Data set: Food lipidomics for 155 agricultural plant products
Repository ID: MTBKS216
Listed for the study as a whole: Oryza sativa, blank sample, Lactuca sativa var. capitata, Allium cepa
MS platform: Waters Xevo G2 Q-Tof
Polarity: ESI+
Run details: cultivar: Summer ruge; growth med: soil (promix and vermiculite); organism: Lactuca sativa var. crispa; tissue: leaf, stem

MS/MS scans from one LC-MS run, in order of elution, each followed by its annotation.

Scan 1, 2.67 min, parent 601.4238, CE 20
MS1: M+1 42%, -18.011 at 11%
pk 105.0707 1949 C8H9+ / pk 107.0853 4158 C8H11+ / pk 119.0860 4392 C9H11+ / pk 121.1034 4729 / pk 131.0874 3442 C10H11+ / pk 133.1041 4600 / pk 145.1033 5439 / pk 147.0822 2939 C10H11O+ / pk 157.1019 3391 C12H13+ / pk 159.1200 5791 / pk 165.0914 4990 C10H13O2+ / pk 165.0979 2920 / pk 171.1165 3198 C13H15+ / pk 173.1333 2239 C13H17+ / pk 181.1257 1970 / pk 185.1332 4397 C14H17+ / pk 195.1183 2478 C15H15+ / pk 197.1350 3560 / pk 203.1462 3713 / pk 221.1538 10000 C14H21O2+ / pk 223.1509 2969 / pk 601.4294 4114 C40H57O4+ (precursor)
Assignment: Ion formula C40H57O4+; adduct and structure open. Likely class: Prenol lipids.

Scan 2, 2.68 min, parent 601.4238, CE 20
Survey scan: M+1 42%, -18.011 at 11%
pk 105.0718 1920 / pk 107.0871 2455 C8H11+ / pk 109.1023 1566 C8H13+ / pk 119.0857 3376 C9H11+ / pk 121.1010 2756 C9H13+ / pk 123.0818 1371 C8H11O+ / pk 133.1022 2300 C10H13+ / pk 135.1176 1628 C10H15+ / pk 145.1012 2627 C11H13+ / pk 147.1168 2269 C11H15+ / pk 157.0959 1941 / pk 159.1198 3154 / pk 165.0910 4075 C10H13O2+ / pk 171.1133 4253 / pk 173.1321 1704 C13H17+ / pk 183.1167 1812 C14H15+ / pk 185.1345 1710 C14H17+ / pk 197.1327 2786 C15H17+ / pk 199.1513 1302 / pk 221.1529 10000 C14H21O2+ / pk 222.1582 1396 / pk 367.2661 1295 C25H35O2+
Assignment: Ion formula C40H57O4+; adduct and structure open.

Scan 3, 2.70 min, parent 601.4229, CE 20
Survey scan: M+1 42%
pk 105.0709 1809 C8H9+ / pk 107.0868 3271 C8H11+ / pk 119.0869 2612 C9H11+ / pk 121.1016 3672 C9H13+ / pk 131.0866 2264 C10H11+ / pk 133.1031 3477 / pk 145.1015 4241 C11H13+ / pk 147.0811 1528 C10H11O+ / pk 147.1197 1853 / pk 157.1035 3657 / pk 159.1168 3333 C12H15+ / pk 165.0919 3120 C10H13O2+ / pk 171.1175 3716 C13H15+ / pk 173.1328 2037 C13H17+ / pk 175.1100 1687 C12H15O+ / pk 183.1171 2419 C14H15+ / pk 185.1315 2262 C14H17+ / pk 197.1329 2388 C15H17+ / pk 203.1420 1782 C14H19O+ / pk 209.1313 1643 C16H17+ / pk 221.1534 10000 C14H21O2+ / pk 601.4219 3542 C40H57O4+ (precursor)
Assignment: Ion formula C40H57O4+; adduct and structure open. Likely class: Prenol lipids.

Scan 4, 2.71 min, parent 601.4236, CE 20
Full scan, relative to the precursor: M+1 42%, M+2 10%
pk 105.0702 1829 C8H9+ / pk 107.0858 2681 C8H11+ / pk 119.0837 2581 C9H11+ / pk 121.1023 2437 C9H13+ / pk 131.0863 1808 C10H11+ / pk 133.1007 3311 C10H13+ / pk 137.0944 1676 C9H13O+ / pk 145.1062 1582 / pk 147.1178 1790 C11H15+ / pk 157.1033 2883 / pk 159.1169 3560 C12H15+ / pk 163.1092 1805 / pk 165.0919 3967 C10H13O2+ / pk 171.1210 1984 / pk 173.1338 1985 C13H17+ / pk 183.1186 1709 C14H15+ / pk 185.1342 1919 C14H17+ / pk 197.1322 2598 C15H17+ / pk 203.1432 2147 C14H19O+ / pk 211.1487 1716 C16H19+ / pk 221.1551 10000 C14H21O2+ / pk 601.4225 2820 C40H57O4+ (precursor)
Assignment: Ion formula C40H57O4+; adduct and structure open.

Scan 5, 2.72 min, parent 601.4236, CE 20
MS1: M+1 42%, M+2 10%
pk 107.0878 3584 / pk 119.0867 2964 C9H11+ / pk 121.1019 2654 C9H13+ / pk 123.0798 1693 C8H11O+ / pk 133.1022 3101 C10H13+ / pk 143.0871 2209 C11H11+ / pk 145.1032 5444 / pk 147.1195 1874 / pk 157.1028 2554 C12H13+ / pk 159.1180 4568 C12H15+ / pk 161.0939 1755 / pk 161.1326 1919 C12H17+ / pk 165.0928 4927 C10H13O2+ / pk 169.1002 1848 C13H13+ / pk 171.1164 3401 C13H15+ / pk 173.1356 1818 / pk 183.1146 2952 / pk 195.1181 1985 C15H15+ / pk 197.1336 1656 C15H17+ / pk 203.1430 2347 C14H19O+ / pk 221.1543 10000 C14H21O2+ / pk 601.4228 3767 C40H57O4+ (precursor)
Assignment: Ion formula C40H57O4+; adduct and structure open. Likely class: Prenol lipids.

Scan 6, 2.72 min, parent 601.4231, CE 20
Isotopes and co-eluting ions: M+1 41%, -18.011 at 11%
pk 107.0869 4346 C8H11+ / pk 109.1043 2346 / pk 119.0853 3262 C9H11+ / pk 121.1025 3381 C9H13+ / pk 133.1022 3831 C10H13+ / pk 145.1020 6167 C11H13+ / pk 147.0790 2375 C10H11O+ / pk 147.1174 2223 C11H15+ / pk 157.1039 2791 / pk 159.1177 4233 C12H15+ / pk 165.0917 5142 C10H13O2+ / pk 171.1183 4353 C13H15+ / pk 173.1340 2336 C13H17+ / pk 183.1193 2026 / pk 185.1357 2091 / pk 195.1155 2316 C15H15+ / pk 197.1322 3145 C15H17+ / pk 203.1441 2081 C14H19O+ / pk 211.1453 2357 / pk 221.1530 10000 C14H21O2+ / pk 222.1559 1863 / pk 223.1498 1829 C17H19+
Assignment: Ion formula C40H57O4+; adduct and structure open. Likely class: Prenol lipids.

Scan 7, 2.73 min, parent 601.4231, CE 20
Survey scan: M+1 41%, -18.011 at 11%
pk 105.0709 1842 C8H9+ / pk 119.0874 4177 / pk 121.1031 1882 / pk 133.1005 3494 C10H13+ / pk 145.1029 2979 C11H13+ / pk 147.1183 2140 C11H15+ / pk 157.1025 4233 C12H13+ / pk 159.1196 2888 / pk 165.0915 3765 C10H13O2+ / pk 169.1027 1879 C13H13+ / pk 171.1182 3772 C13H15+ / pk 173.1340 3425 C13H17+ / pk 185.1334 2380 C14H17+ / pk 195.1179 2690 C15H15+ / pk 197.1319 3765 C15H17+ / pk 198.1348 1819 / pk 201.1616 1761 C15H21+ / pk 203.1433 1921 C14H19O+ / pk 221.1541 10000 C14H21O2+ / pk 222.1593 1875 / pk 583.4167 2391 C40H55O3+ (loss of H2O) / pk 601.4219 3818 C40H57O4+ (precursor)
Assignment: Ion formula C40H57O4+; adduct and structure open.

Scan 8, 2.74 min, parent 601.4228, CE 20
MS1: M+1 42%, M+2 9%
pk 105.0722 2441 / pk 107.0861 4189 C8H11+ / pk 119.0871 4519 C9H11+ / pk 121.1024 4299 C9H13+ / pk 123.0812 2423 C8H11O+ / pk 133.1007 5010 C10H13+ / pk 145.1010 5156 C11H13+ / pk 147.1089 2615 / pk 147.1192 2434 / pk 157.1041 4910 / pk 158.1006 2196 / pk 159.1180 3467 C12H15+ / pk 165.0917 8574 C10H13O2+ / pk 169.1018 2289 C13H13+ / pk 171.1163 3457 C13H15+ / pk 172.1246 2343 / pk 183.1183 3027 C14H15+ / pk 185.1319 3987 C14H17+ / pk 195.1166 2251 C15H15+ / pk 197.1343 4575 C15H17+ / pk 221.1560 10000 C14H21O2+ / pk 223.1476 2837 C17H19+
Assignment: Ion formula C40H57O4+; adduct and structure open.

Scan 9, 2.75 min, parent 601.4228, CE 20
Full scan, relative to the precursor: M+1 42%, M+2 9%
pk 105.0722 1708 / pk 107.0873 2295 C8H11+ / pk 109.0993 1534 / pk 119.0858 3337 C9H11+ / pk 121.1003 2588 C9H13+ / pk 131.0849 1796 C10H11+ / pk 133.1048 3311 / pk 145.1033 4268 / pk 157.1023 2380 C12H13+ / pk 159.1212 2656 / pk 165.0925 3694 C10H13O2+ / pk 171.1186 3169 C13H15+ / pk 175.1088 2649 / pk 183.1190 1642 / pk 185.1289 2837 / pk 193.1052 1984 / pk 195.1192 1801 / pk 197.1317 2117 C15H17+ / pk 203.1425 2380 C14H19O+ / pk 209.1340 1882 C16H17+ / pk 221.1560 10000 C14H21O2+ / pk 601.4277 1888 C40H57O4+ (precursor)
Assignment: Ion formula C40H57O4+; adduct and structure open.

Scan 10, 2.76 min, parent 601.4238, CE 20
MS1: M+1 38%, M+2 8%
pk 105.0730 1534 / pk 107.0887 2147 / pk 109.1042 1617 / pk 119.0851 3254 C9H11+ / pk 121.1039 2922 / pk 131.0897 2405 / pk 133.1032 3296 / pk 137.0950 1637 C9H13O+ / pk 145.1023 2830 C11H13+ / pk 147.0805 1708 C10H11O+ / pk 147.1171 1505 C11H15+ / pk 149.0981 1511 / pk 157.1017 2949 C12H13+ / pk 159.1185 3862 C12H15+ / pk 163.1109 1697 C11H15O+ / pk 165.0892 3909 C10H13O2+ / pk 165.0975 2095 / pk 171.1172 3479 C13H15+ / pk 183.1192 2085 / pk 185.1321 1680 C14H17+ / pk 221.1550 10000 C14H21O2+ / pk 287.2049 1833
Assignment: Ion formula C40H57O4+; adduct and structure open.

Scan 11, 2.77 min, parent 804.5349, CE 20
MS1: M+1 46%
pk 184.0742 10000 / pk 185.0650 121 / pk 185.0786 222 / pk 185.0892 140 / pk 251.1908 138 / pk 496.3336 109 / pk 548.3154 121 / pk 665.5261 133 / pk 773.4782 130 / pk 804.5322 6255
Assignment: Not annotated.

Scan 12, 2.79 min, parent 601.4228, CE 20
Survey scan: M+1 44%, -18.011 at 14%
pk 105.0714 1302 C8H9+ / pk 107.0839 1282 C8H11+ / pk 109.1029 805 C8H13+ / pk 119.0810 1249 / pk 121.1009 1074 C9H13+ / pk 131.0861 1030 C10H11+ / pk 147.0780 1797 / pk 157.0975 1213 / pk 159.1049 1036 / pk 159.1189 1251 / pk 165.0900 5884 C10H13O2+ / pk 171.1183 801 C13H15+ / pk 181.1187 939 / pk 183.1182 911 C14H15+ / pk 185.1337 1065 C14H17+ / pk 203.1435 1786 C14H19O+ / pk 221.1538 10000 C14H21O2+ / pk 222.1566 1548 / pk 296.1107 865 / pk 352.2401 1010 / pk 583.4172 875 C40H55O3+ (loss of H2O) / pk 601.4284 2444 C40H57O4+ (precursor)
Assignment: Ion formula C40H57O4+; adduct and structure open.
